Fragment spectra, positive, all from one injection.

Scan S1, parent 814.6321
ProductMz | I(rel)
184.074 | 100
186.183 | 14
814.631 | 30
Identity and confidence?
phosphatidylcholine; PC 38:2; C46H88NO8P; [M+H]+. RT 6.5 min.
Fragment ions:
814.631 C46H89NO8P+ (precursor)
184.074 C12H10NO+

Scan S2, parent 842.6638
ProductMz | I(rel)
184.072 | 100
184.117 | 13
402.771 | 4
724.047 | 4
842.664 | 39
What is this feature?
Fragments are those of a phosphatidylcholine. Mass fits PC 40:2, C48H92NO8P, as [M+H]+. RT 7.2 min.
Fragment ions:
842.664 C48H93NO8P+ (precursor)
184.072 C9H12O4+•

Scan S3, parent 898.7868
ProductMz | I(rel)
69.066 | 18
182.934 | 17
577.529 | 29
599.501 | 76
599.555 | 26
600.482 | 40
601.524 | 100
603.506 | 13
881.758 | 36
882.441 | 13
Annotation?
The ion is C57H104NO6+. Likely class: Glycerolipids. Confidence 1.00. RT 10.6 min.
Fragment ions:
881.758 C57H101O6+ (loss of NH3)
599.501 C39H67O4+

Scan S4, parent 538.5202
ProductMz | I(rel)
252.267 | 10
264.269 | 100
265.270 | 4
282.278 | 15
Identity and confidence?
Fragments are those of a ceramide. Mass fits Cer 18:1;O2/16:0, C34H67NO3, as [M+H]+. RT 5.7 min.
Fragment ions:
282.278 C18H36NO+
264.269 C18H34N+
252.267 C17H34N+

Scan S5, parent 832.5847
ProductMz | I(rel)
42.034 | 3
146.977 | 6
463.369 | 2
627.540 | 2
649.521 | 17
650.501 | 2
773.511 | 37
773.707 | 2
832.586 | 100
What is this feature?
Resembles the [M+Na]+ spectrum of PC 36:4 (m/z 804.5514); the precursor differs by +C2H4. Ion C46H84NNaO8P+, neutral C46H84NO8P. The formula is firmer than the structure. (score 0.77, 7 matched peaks). RT 5.7 min.
Fragment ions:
832.586 C46H84NNaO8P+ (precursor)
773.511 C43H75NaO8P+ (loss of C3H9N)
649.521 C43H69O4+

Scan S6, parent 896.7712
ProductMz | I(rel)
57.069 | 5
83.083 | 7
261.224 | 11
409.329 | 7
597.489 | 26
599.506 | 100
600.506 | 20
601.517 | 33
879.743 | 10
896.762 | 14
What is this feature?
[M+NH4]+ of TG 54:6, C57H98O6 (rule-based lipid annotation). RT 10.0 min.
Fragment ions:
896.762 C57H102NO6+ (precursor)
879.743 C57H99O6+ (loss of NH3)
601.517 C39H69O4+
597.489 C39H65O4+
409.329 C25H45O4+
57.069 C4H9+

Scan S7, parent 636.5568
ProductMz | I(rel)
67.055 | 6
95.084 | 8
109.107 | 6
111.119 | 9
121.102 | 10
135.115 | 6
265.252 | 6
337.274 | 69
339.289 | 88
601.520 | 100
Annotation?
Lipid: DG 18:1_18:2 (C39H70O5, [M+NH4]+). RT 6.6 min.
Fragment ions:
601.520 C39H69O4+ (loss of H2O + NH3)
339.289 C21H39O3+
337.274 C21H37O3+
265.252 C18H33O+

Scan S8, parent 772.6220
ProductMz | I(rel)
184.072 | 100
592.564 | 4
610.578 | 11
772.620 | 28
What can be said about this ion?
ether phosphatidylcholine; PC O-36:2; C44H86NO7P; [M+H]+. RT 6.1 min.
Fragment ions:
772.620 C44H87NO7P+ (precursor)
610.578 C38H76NO4+
592.564 C38H74NO3+
184.072 C5H15NO4P+

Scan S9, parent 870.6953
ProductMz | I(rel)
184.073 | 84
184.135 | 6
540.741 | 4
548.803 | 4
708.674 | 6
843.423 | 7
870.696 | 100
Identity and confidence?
Lipid: PC 42:2 (C50H96NO8P, [M+H]+). RT 7.8 min.
Fragment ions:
870.696 C50H97NO8P+ (precursor)
184.073 C5H15NO4P+

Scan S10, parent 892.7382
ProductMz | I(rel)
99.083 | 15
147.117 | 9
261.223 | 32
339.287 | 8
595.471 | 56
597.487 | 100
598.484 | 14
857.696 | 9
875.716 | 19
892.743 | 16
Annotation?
[M+NH4]+ of TG 54:8, C57H94O6 (rule-based lipid annotation). RT 9.1 min.
Fragment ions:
892.743 C57H98NO6+ (precursor)
857.696 C57H93O5+ (loss of H2O + NH3)
598.484 C38H64NO4+
597.487 C39H65O4+
595.471 C39H63O4+
147.117 C11H15+

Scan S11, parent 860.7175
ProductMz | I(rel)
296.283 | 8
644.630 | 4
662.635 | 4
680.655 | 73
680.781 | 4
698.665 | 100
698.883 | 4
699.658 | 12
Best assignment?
Likely formula C49H97NO10 ([M+H]+, ion C49H98NO10+). Confidence 0.99. RT 7.7 min.
Fragment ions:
698.665 C43H88NO5+
680.655 C43H86NO4+

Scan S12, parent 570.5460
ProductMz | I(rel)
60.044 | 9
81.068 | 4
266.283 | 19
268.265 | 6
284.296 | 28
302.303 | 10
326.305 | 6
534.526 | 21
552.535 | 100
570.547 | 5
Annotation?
Likely formula C35H71NO4 ([M+H]+, ion C35H72NO4+). Confidence 0.97. RT 5.5 min.
Fragment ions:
570.547 C35H72NO4+ (precursor)
552.535 C35H70NO3+ (loss of H2O)
534.526 C35H68NO2+ (loss of 2 H2O)
326.305 C20H40NO2+
302.303 C18H40NO2+
266.283 C18H36N+
60.044 C2H6NO+

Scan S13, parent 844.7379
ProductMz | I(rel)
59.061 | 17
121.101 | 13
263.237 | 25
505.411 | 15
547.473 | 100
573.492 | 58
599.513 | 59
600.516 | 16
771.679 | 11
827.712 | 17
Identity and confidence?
The ion is C53H98NO6+. Likely class: Glycerolipids. Confidence 0.99. RT 9.8 min.
Fragment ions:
827.712 C53H95O6+ (loss of NH3)
547.473 C35H63O4+
505.411 C31H55NO4+•
263.237 C18H31O+
121.101 C9H13+

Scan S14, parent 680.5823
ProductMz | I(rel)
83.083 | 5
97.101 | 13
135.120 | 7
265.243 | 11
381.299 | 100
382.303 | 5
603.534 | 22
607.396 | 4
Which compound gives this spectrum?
Ion formula probably C41H78NO6+. RT 7.6 min.
Fragment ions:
603.534 C39H71O4+ (loss of C2H7NO2)
381.299 C23H41O4+
97.101 C7H13+

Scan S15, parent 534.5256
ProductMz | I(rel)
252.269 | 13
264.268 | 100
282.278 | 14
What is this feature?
Lipid: Cer 18:1;O2/17:0 (C35H69NO3, [M+H-H2O]+). Double-bond positions are not determined. RT 6.1 min.
Fragment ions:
282.278 C18H36NO+
264.268 C18H34N+
252.269 C17H34N+

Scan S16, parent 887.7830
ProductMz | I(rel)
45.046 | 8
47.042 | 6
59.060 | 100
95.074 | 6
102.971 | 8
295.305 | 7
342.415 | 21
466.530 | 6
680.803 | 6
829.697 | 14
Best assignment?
The ion is C55H103N2O6+. Another ion of the same compound would help confirm this. Confidence 0.94. RT 10.3 min.
Fragment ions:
829.697 C51H93N2O6+ (loss of C4H10)
59.060 C2H7N2+

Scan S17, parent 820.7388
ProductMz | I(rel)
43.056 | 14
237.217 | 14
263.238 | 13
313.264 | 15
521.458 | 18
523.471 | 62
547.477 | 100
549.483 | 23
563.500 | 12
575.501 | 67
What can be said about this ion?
The ion is C51H98NO6+. Likely class: Glycerolipids. Confidence 0.99. RT 10.2 min.
Fragment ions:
575.501 C37H67O4+
563.500 C36H67O4+
523.471 C33H63O4+
521.458 C33H61O4+

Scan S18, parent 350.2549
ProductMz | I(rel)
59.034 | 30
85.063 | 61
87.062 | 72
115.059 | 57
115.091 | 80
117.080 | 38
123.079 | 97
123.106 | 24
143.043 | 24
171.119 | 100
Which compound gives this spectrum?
Unassigned. RT 7.6 min.

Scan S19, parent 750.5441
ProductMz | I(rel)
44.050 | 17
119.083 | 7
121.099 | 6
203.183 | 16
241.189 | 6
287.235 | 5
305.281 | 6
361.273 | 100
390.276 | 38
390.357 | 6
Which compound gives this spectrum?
The ion is C43H77NO7P+. Likely class: Glycerophospholipids. Confidence 1.00. RT 5.6 min.
Fragment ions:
390.357 C22H48NO4+
361.273 C23H37O3+
287.235 C20H31O+
44.050 C2H6N+

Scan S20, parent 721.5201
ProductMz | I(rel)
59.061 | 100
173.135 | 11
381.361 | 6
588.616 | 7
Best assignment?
No annotation. RT 8.5 min.

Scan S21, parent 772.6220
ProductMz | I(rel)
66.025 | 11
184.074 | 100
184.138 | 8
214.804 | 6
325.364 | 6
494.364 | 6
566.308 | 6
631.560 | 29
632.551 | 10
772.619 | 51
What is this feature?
[M+H]+ of PC O-36:2, C44H86NO7P (rule-based lipid annotation). Sum composition; the individual chains are not resolved. RT 6.6 min.
Fragment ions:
772.619 C44H87NO7P+ (precursor)
184.074 C5H15NO4P+

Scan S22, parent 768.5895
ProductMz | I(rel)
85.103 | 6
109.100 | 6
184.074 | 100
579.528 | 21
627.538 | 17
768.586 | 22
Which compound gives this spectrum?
ether phosphatidylcholine; PC O-36:4; C44H82NO7P; [M+H]+. RT 5.6 min.
Fragment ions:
768.586 C44H83NO7P+ (precursor)
184.074 C5H15NO4P+
109.100 C8H13+

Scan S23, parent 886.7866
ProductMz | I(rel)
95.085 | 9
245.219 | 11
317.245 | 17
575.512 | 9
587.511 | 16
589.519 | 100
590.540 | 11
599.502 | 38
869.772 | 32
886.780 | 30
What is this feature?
triacylglycerol; TG 53:4; C56H100O6; [M+NH4]+. RT 10.5 min.
Fragment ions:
886.780 C56H104NO6+ (precursor)
599.502 C39H67O4+
589.519 C38H69O4+
95.085 C7H11+

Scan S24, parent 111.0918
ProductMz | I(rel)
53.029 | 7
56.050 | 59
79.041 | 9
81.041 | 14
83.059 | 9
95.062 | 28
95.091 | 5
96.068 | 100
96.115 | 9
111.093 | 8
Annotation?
The ion is C6H11N2+. Likely class: Azoles. Confidence 1.00. RT 6.8 min.
Fragment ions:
83.059 C4H7N2+ (loss of C2H4)
56.050 C3H6N+ (loss of C3H5N)

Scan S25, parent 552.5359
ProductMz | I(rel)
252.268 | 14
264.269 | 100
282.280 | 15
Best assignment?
Cer 18:1;O2/17:0, C35H69NO3, [M+H]+; ceramide by its class-specific fragments. RT 6.1 min.
Fragment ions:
282.280 C18H36NO+
264.269 C18H34N+
252.268 C17H34N+

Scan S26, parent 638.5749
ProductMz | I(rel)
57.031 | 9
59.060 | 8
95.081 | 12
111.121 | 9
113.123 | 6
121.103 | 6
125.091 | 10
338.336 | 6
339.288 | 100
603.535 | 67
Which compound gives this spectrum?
Level 3: DG 18:1_18:1 | C39H72O5 | [M+NH4]+. RT 7.1 min.
Fragment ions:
603.535 C39H71O4+ (loss of H2O + NH3)
339.288 C21H39O3+

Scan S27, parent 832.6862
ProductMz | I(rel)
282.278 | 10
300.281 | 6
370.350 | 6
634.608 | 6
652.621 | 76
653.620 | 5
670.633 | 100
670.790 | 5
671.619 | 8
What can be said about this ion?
Likely formula C47H93NO10 ([M+H]+, ion C47H94NO10+). Likely class: Sphingolipids. Confidence 0.99. RT 7.0 min.
Fragment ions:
670.633 C41H84NO5+
653.620 C45H81O2+
652.621 C41H82NO4+
282.278 C18H36NO+

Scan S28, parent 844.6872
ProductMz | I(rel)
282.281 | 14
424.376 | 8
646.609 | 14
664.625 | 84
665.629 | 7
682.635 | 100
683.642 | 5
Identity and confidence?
Likely formula C48H93NO10 ([M+H]+, ion C48H94NO10+). Confidence 0.96. RT 6.7 min.
Fragment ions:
682.635 C42H84NO5+
664.625 C42H82NO4+
646.609 C42H80NO3+
424.376 C26H50NO3+

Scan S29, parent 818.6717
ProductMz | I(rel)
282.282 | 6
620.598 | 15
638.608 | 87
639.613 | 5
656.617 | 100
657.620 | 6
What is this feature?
Likely formula C46H91NO10 ([M+H]+, ion C46H92NO10+). Likely class: Sphingolipids. Confidence 0.99. RT 6.7 min.
Fragment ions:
656.617 C40H82NO5+
638.608 C40H80NO4+
620.598 C40H78NO3+

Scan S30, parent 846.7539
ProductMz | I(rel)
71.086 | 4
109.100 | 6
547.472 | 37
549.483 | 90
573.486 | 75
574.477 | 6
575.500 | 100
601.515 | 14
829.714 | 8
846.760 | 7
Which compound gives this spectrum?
Lipid: TG 50:3 (C53H96O6, [M+NH4]+). Only the total of carbons and double bonds is known. RT 10.2 min.
Fragment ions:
846.760 C53H100NO6+ (precursor)
575.500 C37H67O4+
573.486 C37H65O4+
547.472 C35H63O4+
71.086 C5H11+

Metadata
Organism: Mus musculus
Run details: method: Q-TOF positive mode, MS/MS, CSH column
Data set: Metabolomics Workbench ST000321 - GNPS - Effects of LGG on current drinkers gut metabolism
